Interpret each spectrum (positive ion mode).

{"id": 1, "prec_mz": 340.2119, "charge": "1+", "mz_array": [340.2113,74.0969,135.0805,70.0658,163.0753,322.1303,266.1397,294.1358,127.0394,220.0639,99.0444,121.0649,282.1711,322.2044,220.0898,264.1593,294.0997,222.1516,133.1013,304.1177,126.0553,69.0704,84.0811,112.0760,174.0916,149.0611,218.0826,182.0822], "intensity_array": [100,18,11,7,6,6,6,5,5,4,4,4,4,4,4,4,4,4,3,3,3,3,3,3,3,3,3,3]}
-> The ion is C18H30NO5+. tR 140 s.
Annotated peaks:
- 69.0704: C5H9+
- 70.0658: C4H8N+
- 74.0969: C4H12N+
- 84.0811: C5H10N+
- 99.0444: C5H7O2+
- 112.0760: C6H10NO+
- 121.0649: C8H9O+
- 126.0553: C6H8NO2+
- 127.0394: C6H7O3+
- 133.1013: C10H13+
- 135.0805: C9H11O+
- 163.0753: C10H11O2+
- 174.0916: C11H12NO+
- 182.0822: C9H12NO3+
- 264.1593: C15H22NO3+
- 266.1397: C14H20NO4+
- 282.1711: C15H24NO4+
- 340.2113: C18H30NO5+ precursor

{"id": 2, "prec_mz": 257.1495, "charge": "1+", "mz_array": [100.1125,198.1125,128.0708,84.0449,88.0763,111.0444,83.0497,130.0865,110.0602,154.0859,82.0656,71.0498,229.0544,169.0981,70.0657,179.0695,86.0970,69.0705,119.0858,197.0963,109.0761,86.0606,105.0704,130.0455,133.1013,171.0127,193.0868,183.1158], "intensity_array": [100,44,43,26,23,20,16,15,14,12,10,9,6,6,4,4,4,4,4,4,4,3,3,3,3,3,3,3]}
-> The ion is C12H21N2O4+. tR 140 s.
Annotated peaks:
- 70.0657: C4H8N+
- 71.0498: C4H7O+
- 82.0656: C5H8N+
- 83.0497: C5H7O+
- 84.0449: C4H6NO+
- 88.0763: C4H10NO+
- 100.1125: C6H14N+
- 110.0602: C6H8NO+
- 111.0444: C6H7O2+
- 128.0708: C6H10NO2+
- 130.0865: C6H12NO2+
- 154.0859: C8H12NO2+
- 169.0981: C8H13N2O2+
- 198.1125: C10H16NO3+

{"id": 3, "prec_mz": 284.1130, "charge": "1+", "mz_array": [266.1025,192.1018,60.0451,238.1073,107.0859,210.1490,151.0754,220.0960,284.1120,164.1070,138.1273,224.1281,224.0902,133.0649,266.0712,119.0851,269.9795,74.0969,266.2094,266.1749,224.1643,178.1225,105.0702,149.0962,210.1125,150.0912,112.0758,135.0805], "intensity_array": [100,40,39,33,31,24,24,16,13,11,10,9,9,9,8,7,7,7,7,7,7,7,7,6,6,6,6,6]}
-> Ion C13H18NO6+, likely [M+H]+ of C13H17NO6; structure open. tR 148 s.
Annotated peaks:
- 60.0451: C2H6NO+
- 74.0969: C4H12N+
- 105.0702: C8H9+
- 107.0859: C8H11+
- 112.0758: C6H10NO+
- 119.0851: C9H11+
- 133.0649: C9H9O+
- 135.0805: C9H11O+
- 138.1273: C9H16N+
- 149.0962: C10H13O+
- 150.0912: C9H12NO+
- 151.0754: C9H11O2+
- 164.1070: C10H14NO+
- 178.1225: C11H16NO+
- 192.1018: C11H14NO2+
- 210.1125: C11H16NO3+
- 238.1073: C12H16NO4+
- 266.1025: C13H16NO5+
- 284.1120: C13H18NO6+ precursor

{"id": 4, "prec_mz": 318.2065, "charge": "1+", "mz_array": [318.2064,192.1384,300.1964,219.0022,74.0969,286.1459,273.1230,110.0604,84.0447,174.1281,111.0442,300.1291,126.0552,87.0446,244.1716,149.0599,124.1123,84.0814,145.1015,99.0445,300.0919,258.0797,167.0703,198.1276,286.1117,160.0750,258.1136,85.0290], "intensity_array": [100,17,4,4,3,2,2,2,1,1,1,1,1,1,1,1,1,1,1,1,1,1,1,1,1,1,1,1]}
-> The ion is C19H28NO3+. tR 141 s.
Annotated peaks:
- 74.0969: C4H12N+
- 84.0447: C4H6NO+
- 84.0814: C5H10N+
- 85.0290: C4H5O2+
- 87.0446: C4H7O2+
- 99.0445: C5H7O2+
- 110.0604: C6H8NO+
- 111.0442: C6H7O2+
- 124.1123: C8H14N+
- 126.0552: C6H8NO2+
- 145.1015: C11H13+
- 149.0599: C9H9O2+
- 160.0750: C10H10NO+
- 167.0703: C9H11O3+
- 174.1281: C12H16N+
- 192.1384: C12H18NO+
- 198.1276: C14H16N+
- 300.1964: C19H26NO2+
- 318.2064: C19H28NO3+ precursor

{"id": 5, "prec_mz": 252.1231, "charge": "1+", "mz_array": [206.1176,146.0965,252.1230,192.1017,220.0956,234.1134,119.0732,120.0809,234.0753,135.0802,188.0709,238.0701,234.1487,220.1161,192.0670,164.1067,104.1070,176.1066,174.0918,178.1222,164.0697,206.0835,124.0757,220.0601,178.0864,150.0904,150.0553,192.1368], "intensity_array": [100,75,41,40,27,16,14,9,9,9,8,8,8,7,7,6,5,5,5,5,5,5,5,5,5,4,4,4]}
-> Ion C13H18NO4+, likely [M+H]+ of C13H17NO4; structure open. Class: Carboxylic acids and derivatives. tR 139 s.
Annotated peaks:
- 104.1070: C5H14NO+
- 119.0732: C8H9N+•
- 120.0809: C8H10N+
- 124.0757: C7H10NO+
- 135.0802: C9H11O+
- 146.0965: C10H12N+
- 164.1067: C10H14NO+
- 174.0918: C11H12NO+
- 176.1066: C11H14NO+
- 178.0864: C10H12NO2+
- 178.1222: C11H16NO+
- 188.0709: C11H10NO2+
- 192.1017: C11H14NO2+
- 206.1176: C12H16NO2+
- 234.1134: C13H16NO3+
- 252.1230: C13H18NO4+ precursor

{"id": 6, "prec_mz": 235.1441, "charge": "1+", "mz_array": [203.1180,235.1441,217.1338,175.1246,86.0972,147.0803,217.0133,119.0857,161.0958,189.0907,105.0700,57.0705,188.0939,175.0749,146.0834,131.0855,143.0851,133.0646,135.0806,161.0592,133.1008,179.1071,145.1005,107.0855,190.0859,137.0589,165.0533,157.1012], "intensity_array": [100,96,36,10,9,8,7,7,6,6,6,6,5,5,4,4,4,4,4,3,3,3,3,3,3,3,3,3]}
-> The ion is C13H19N2O2+. tR 142 s.
Annotated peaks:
- 57.0705: C4H9+
- 86.0972: C5H12N+
- 105.0700: C8H9+
- 119.0857: C9H11+
- 147.0803: C10H11O+
- 161.0958: C11H13O+
- 175.0749: C11H11O2+
- 189.0907: C12H13O2+
- 203.1180: C12H15N2O+
- 217.1338: C13H17N2O+
- 235.1441: C13H19N2O2+ precursor

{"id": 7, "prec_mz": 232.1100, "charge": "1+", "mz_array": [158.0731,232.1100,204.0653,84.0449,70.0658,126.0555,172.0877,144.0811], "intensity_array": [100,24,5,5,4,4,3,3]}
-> Unassigned. tR 149 s.

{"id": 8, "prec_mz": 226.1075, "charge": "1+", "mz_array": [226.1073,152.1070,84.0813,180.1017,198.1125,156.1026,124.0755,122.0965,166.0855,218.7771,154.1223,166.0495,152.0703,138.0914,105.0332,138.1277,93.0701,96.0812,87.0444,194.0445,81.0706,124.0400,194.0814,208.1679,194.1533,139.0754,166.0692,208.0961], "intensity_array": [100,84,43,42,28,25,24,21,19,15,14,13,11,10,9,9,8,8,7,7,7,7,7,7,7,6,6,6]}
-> The ion is C11H16NO4+. tR 124 s.
Annotated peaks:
- 81.0706: C6H9+
- 84.0813: C5H10N+
- 87.0444: C4H7O2+
- 93.0701: C7H9+
- 96.0812: C6H10N+
- 105.0332: C7H5O+
- 122.0965: C8H12N+
- 124.0400: C6H6NO2+
- 124.0755: C7H10NO+
- 138.0914: C8H12NO+
- 138.1277: C9H16N+
- 139.0754: C8H11O2+
- 152.0703: C8H10NO2+
- 152.1070: C9H14NO+
- 154.1223: C9H16NO+
- 156.1026: C8H14NO2+
- 166.0495: C8H8NO3+
- 180.1017: C10H14NO2+
- 194.0814: C10H12NO3+
- 198.1125: C10H16NO3+
- 226.1073: C11H16NO4+ precursor

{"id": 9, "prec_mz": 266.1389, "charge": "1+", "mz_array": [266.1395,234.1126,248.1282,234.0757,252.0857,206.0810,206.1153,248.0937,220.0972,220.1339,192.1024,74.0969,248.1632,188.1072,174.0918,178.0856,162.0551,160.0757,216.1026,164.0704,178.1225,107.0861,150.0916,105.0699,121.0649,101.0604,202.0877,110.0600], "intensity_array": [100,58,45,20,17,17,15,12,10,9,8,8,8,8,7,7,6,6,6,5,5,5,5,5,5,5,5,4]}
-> The ion is C14H20NO4+. tR 151 s.
Annotated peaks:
- 74.0969: C4H12N+
- 101.0604: C5H9O2+
- 105.0699: C8H9+
- 107.0861: C8H11+
- 110.0600: C6H8NO+
- 121.0649: C8H9O+
- 150.0916: C9H12NO+
- 160.0757: C10H10NO+
- 162.0551: C9H8NO2+
- 164.0704: C9H10NO2+
- 174.0918: C11H12NO+
- 178.0856: C10H12NO2+
- 178.1225: C11H16NO+
- 188.1072: C12H14NO+
- 192.1024: C11H14NO2+
- 206.0810: C11H12NO3+
- 216.1026: C13H14NO2+
- 220.0972: C12H14NO3+
- 220.1339: C13H18NO2+
- 234.1126: C13H16NO3+
- 248.1282: C14H18NO3+
- 266.1395: C14H20NO4+ precursor

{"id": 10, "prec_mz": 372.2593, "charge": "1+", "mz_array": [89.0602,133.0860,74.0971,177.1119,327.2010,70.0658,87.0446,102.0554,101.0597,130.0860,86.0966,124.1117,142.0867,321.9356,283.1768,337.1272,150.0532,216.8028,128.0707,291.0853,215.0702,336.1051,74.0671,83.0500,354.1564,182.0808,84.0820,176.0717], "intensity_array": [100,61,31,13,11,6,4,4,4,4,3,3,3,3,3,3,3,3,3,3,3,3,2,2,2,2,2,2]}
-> The ion is C16H38NO8+. Class: Organooxygen compounds. tR 148 s.
Annotated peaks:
- 87.0446: C4H7O2+
- 89.0602: C4H9O2+
- 133.0860: C6H13O3+
- 177.1119: C8H17O4+
- 327.2010: C14H31O8+

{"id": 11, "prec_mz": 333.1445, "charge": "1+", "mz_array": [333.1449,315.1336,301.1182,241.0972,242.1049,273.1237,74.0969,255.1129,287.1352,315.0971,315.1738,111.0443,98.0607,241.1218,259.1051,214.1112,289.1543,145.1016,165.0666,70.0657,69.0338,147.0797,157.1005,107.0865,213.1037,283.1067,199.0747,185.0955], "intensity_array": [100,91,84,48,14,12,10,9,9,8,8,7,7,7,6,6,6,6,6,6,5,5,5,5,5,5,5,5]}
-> The ion is C17H21N2O5+. tR 129 s.
Annotated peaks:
- 69.0338: C4H5O+
- 70.0657: C4H8N+
- 74.0969: C4H12N+
- 98.0607: C5H8NO+
- 107.0865: C8H11+
- 111.0443: C6H7O2+
- 145.1016: C11H13+
- 157.1005: C12H13+
- 165.0666: C8H9N2O2+
- 185.0955: C13H13O+
- 199.0747: C13H11O2+
- 241.0972: C14H13N2O2+
- 241.1218: C16H17O2+
- 242.1049: C14H14N2O2+•
- 255.1129: C15H15N2O2+
- 273.1237: C15H17N2O3+
- 289.1543: C16H21N2O3+
- 301.1182: C16H17N2O4+
- 315.1336: C17H19N2O4+
- 333.1449: C17H21N2O5+ precursor

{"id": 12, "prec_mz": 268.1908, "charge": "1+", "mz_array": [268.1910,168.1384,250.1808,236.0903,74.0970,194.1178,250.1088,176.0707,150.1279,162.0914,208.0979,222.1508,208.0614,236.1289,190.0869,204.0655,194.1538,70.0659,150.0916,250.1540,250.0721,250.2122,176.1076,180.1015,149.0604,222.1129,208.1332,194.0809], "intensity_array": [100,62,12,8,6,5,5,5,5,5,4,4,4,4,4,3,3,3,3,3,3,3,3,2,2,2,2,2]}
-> The ion is C15H26NO3+. tR 123 s.
Annotated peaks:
- 70.0659: C4H8N+
- 74.0970: C4H12N+
- 150.0916: C9H12NO+
- 150.1279: C10H16N+
- 168.1384: C10H18NO+
- 194.1178: C11H16NO2+
- 194.1538: C12H20NO+
- 250.1808: C15H24NO2+
- 268.1910: C15H26NO3+ precursor

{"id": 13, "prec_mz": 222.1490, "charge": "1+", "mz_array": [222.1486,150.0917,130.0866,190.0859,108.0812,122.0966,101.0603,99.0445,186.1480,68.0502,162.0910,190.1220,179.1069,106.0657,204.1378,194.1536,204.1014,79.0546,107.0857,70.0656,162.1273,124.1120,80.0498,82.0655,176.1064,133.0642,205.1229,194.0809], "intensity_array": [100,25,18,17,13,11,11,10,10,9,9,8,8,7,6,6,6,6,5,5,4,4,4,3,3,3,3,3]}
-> The ion is C13H20NO2+. tR 139 s.
Annotated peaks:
- 68.0502: C4H6N+
- 70.0656: C4H8N+
- 79.0546: C6H7+
- 80.0498: C5H6N+
- 82.0655: C5H8N+
- 99.0445: C5H7O2+
- 101.0603: C5H9O2+
- 106.0657: C7H8N+
- 107.0857: C8H11+
- 108.0812: C7H10N+
- 122.0966: C8H12N+
- 124.1120: C8H14N+
- 130.0866: C6H12NO2+
- 133.0642: C9H9O+
- 150.0917: C9H12NO+
- 162.0910: C10H12NO+
- 162.1273: C11H16N+
- 176.1064: C11H14NO+
- 179.1069: C11H15O2+
- 194.1536: C12H20NO+
- 204.1378: C13H18NO+
- 205.1229: C13H17O2+
- 222.1486: C13H20NO2+ precursor

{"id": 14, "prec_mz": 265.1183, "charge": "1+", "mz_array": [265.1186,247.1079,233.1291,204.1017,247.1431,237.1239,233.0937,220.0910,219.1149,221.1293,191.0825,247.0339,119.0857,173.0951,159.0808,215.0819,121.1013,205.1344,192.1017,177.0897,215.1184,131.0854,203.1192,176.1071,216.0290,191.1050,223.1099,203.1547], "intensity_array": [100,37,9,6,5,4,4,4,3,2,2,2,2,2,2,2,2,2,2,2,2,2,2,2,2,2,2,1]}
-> The ion is C13H17N2O4+. tR 133 s.
Annotated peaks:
- 119.0857: C9H11+
- 121.1013: C9H13+
- 131.0854: C10H11+
- 159.0808: C11H11O+
- 176.1071: C11H14NO+
- 191.0825: C10H11N2O2+
- 192.1017: C11H14NO2+
- 203.1192: C12H15N2O+
- 204.1017: C12H14NO2+
- 215.0819: C12H11N2O2+
- 221.1293: C12H17N2O2+
- 237.1239: C12H17N2O3+
- 247.1079: C13H15N2O3+
- 265.1186: C13H17N2O4+ precursor

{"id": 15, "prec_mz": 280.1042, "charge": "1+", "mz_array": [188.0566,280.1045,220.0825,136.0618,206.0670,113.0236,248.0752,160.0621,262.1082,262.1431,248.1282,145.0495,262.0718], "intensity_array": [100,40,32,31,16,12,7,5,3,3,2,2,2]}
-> Ion C11H14N5O4+, likely [M+H]+ of C11H13N5O4; structure open. Class: Carboxylic acids and derivatives. tR 141 s.
Annotated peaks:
- 113.0236: C5H5O3+
- 136.0618: C5H6N5+
- 160.0621: C7H6N5+
- 188.0566: C8H6N5O+
- 206.0670: C8H8N5O2+
- 220.0825: C9H10N5O2+
- 280.1045: C11H14N5O4+ precursor
Ranked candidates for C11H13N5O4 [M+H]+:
- COC(=O)CC(Nc1ncnc2nc[nH]c12)C(=O)OC (in silico) (0.17)
- other (0.83)

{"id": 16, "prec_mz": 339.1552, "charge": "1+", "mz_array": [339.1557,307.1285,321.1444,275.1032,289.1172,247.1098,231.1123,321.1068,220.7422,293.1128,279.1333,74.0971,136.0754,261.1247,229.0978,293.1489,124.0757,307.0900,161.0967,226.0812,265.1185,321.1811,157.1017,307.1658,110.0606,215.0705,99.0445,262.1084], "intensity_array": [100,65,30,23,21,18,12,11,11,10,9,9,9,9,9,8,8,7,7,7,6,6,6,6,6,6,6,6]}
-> The ion is C16H23N2O6+. tR 126 s.
Annotated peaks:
- 74.0971: C4H12N+
- 99.0445: C5H7O2+
- 110.0606: C6H8NO+
- 124.0757: C7H10NO+
- 136.0754: C8H10NO+
- 157.1017: C12H13+
- 161.0967: C11H13O+
- 215.0705: C13H11O3+
- 229.0978: C13H13N2O2+
- 231.1123: C13H15N2O2+
- 261.1247: C14H17N2O3+
- 262.1084: C14H16NO4+
- 265.1185: C13H17N2O4+
- 275.1032: C14H15N2O4+
- 293.1128: C14H17N2O5+
- 307.1285: C15H19N2O5+
- 321.1444: C16H21N2O5+
- 339.1557: C16H23N2O6+ precursor

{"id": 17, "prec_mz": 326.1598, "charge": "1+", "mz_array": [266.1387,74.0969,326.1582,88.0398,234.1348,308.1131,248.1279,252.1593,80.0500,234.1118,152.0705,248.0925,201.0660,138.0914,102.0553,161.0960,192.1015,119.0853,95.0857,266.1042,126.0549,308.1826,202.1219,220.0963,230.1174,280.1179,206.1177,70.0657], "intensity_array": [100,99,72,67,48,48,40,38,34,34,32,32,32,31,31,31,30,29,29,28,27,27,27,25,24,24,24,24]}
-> Ion C16H24NO6+, likely [M+H]+ of C16H23NO6; structure open. Class: Carboxylic acids and derivatives. tR 144 s.
Annotated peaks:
- 70.0657: C4H8N+
- 74.0969: C4H12N+
- 80.0500: C5H6N+
- 88.0398: C3H6NO2+
- 95.0857: C7H11+
- 102.0553: C4H8NO2+
- 119.0853: C9H11+
- 126.0549: C6H8NO2+
- 138.0914: C8H12NO+
- 152.0705: C8H10NO2+
- 161.0960: C11H13O+
- 192.1015: C11H14NO2+
- 206.1177: C12H16NO2+
- 220.0963: C12H14NO3+
- 230.1174: C14H16NO2+
- 234.1348: C10H20NO5+
- 248.0925: C13H14NO4+
- 248.1279: C14H18NO3+
- 252.1593: C14H22NO3+
- 266.1387: C14H20NO4+
- 280.1179: C14H18NO5+
- 326.1582: C16H24NO6+ precursor

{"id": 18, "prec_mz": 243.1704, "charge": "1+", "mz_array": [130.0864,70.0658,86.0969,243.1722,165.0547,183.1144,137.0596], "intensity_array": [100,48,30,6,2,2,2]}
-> Ion C12H23N2O3+, likely [M+H]+ of C12H22N2O3; structure open. tR 144 s.
Annotated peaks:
- 70.0658: C4H8N+
- 86.0969: C5H12N+
- 130.0864: C6H12NO2+
- 243.1722: C12H23N2O3+ precursor

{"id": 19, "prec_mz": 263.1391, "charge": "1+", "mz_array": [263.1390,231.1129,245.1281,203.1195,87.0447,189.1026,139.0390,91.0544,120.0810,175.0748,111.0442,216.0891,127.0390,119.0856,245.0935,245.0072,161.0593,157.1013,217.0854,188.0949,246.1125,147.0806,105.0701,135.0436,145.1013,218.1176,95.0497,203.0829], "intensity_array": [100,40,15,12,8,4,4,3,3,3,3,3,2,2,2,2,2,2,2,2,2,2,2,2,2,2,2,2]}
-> The ion is C14H19N2O3+. tR 141 s.
Annotated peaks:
- 87.0447: C4H7O2+
- 91.0544: C7H7+
- 95.0497: C6H7O+
- 105.0701: C8H9+
- 111.0442: C6H7O2+
- 119.0856: C9H11+
- 120.0810: C8H10N+
- 127.0390: C6H7O3+
- 135.0436: C8H7O2+
- 139.0390: C7H7O3+
- 145.1013: C11H13+
- 147.0806: C10H11O+
- 157.1013: C12H13+
- 161.0593: C10H9O2+
- 175.0748: C11H11O2+
- 189.1026: C11H13N2O+
- 217.0854: C13H13O3+
- 218.1176: C13H16NO2+
- 231.1129: C13H15N2O2+
- 245.1281: C14H17N2O2+
- 246.1125: C14H16NO3+
- 263.1390: C14H19N2O3+ precursor

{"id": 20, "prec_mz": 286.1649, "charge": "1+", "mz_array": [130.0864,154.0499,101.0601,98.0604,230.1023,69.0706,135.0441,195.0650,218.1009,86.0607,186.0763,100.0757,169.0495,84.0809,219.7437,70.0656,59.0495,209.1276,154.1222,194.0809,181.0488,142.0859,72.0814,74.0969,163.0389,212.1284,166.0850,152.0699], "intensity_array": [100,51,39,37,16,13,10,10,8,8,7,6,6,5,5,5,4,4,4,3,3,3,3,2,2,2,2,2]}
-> The ion is C14H24NO5+. tR 128 s.
Annotated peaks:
- 69.0706: C5H9+
- 70.0656: C4H8N+
- 84.0809: C5H10N+
- 86.0607: C4H8NO+
- 98.0604: C5H8NO+
- 100.0757: C5H10NO+
- 101.0601: C5H9O2+
- 130.0864: C6H12NO2+
- 135.0441: C8H7O2+
- 154.0499: C7H8NO3+
- 169.0495: C8H9O4+
- 186.0763: C8H12NO4+
- 230.1023: C10H16NO5+

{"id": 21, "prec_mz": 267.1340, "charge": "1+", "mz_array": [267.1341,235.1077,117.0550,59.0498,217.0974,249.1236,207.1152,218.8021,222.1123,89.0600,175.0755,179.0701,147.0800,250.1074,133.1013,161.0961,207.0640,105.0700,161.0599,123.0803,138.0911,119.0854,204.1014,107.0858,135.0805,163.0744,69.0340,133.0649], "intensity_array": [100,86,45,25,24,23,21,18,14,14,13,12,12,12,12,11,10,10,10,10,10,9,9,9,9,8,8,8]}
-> Ion C13H19N2O4+, likely [M+H]+ of C13H18N2O4; structure open. tR 150 s.
Annotated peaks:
- 59.0498: C3H7O+
- 69.0340: C4H5O+
- 89.0600: C4H9O2+
- 105.0700: C8H9+
- 107.0858: C8H11+
- 117.0550: C5H9O3+
- 119.0854: C9H11+
- 123.0803: C8H11O+
- 133.0649: C9H9O+
- 133.1013: C10H13+
- 135.0805: C9H11O+
- 138.0911: C8H12NO+
- 147.0800: C10H11O+
- 161.0599: C10H9O2+
- 161.0961: C11H13O+
- 175.0755: C11H11O2+
- 179.0701: C10H11O3+
- 204.1014: C12H14NO2+
- 217.0974: C12H13N2O2+
- 222.1123: C12H16NO3+
- 235.1077: C12H15N2O3+
- 249.1236: C13H17N2O3+
- 250.1074: C13H16NO4+
- 267.1341: C13H19N2O4+ precursor

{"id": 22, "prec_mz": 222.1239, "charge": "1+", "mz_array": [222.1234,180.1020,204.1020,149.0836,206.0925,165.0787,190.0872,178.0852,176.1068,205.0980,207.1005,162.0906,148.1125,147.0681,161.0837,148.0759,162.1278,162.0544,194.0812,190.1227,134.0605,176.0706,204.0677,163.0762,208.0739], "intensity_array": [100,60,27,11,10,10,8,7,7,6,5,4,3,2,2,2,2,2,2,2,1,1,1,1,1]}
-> Ion C11H16N3O2+, likely [M+H]+ of C11H15N3O2; structure open. tR 125 s.
Annotated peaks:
- 148.1125: C10H14N+
- 149.0836: C9H11NO+•
- 165.0787: C9H11NO2+•
- 180.1020: C10H14NO2+
- 205.0980: C11H13N2O2+
- 206.0925: C10H12N3O2+
- 222.1234: C11H16N3O2+ precursor
Ranked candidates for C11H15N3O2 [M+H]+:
- 7,8-dimethoxy-4,5-dihydro-1H-1,3-benzodiazepin-2-amine, COc1cc2c(cc1OC)NC(N)=NCC2 (0.43)
- 5-(3,4-dimethoxyphenyl)-4,5-dihydro-1H-imidazol-2-amine, COc1ccc(C2CN=C(N)N2)cc1OC (0.12)
- 6,7-dimethoxy-N-methyl-3,4-dihydro-1H-quinazolin-2-imine, CN=C1NCc2cc(OC)c(OC)cc2N1 (0.03)
- other (0.42)

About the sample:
Source given for the study: environmental samples
Instrument: Q Exactive HF
Study design: Non-targeted LC-MS/MS of dissolved organic matter from kelp forest seawater (solid phase extracts) and of algal extracts from two sites. Water was sampled at benthos and mid-water positions along a series of numbered positions.
Preparation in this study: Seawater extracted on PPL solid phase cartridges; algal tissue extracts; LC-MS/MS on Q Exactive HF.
Sample metadata: setting: kelp forest site 1; extract: PPL solid phase extraction; material: seawater dissolved organic matter; water position: Mid_water
Dataset: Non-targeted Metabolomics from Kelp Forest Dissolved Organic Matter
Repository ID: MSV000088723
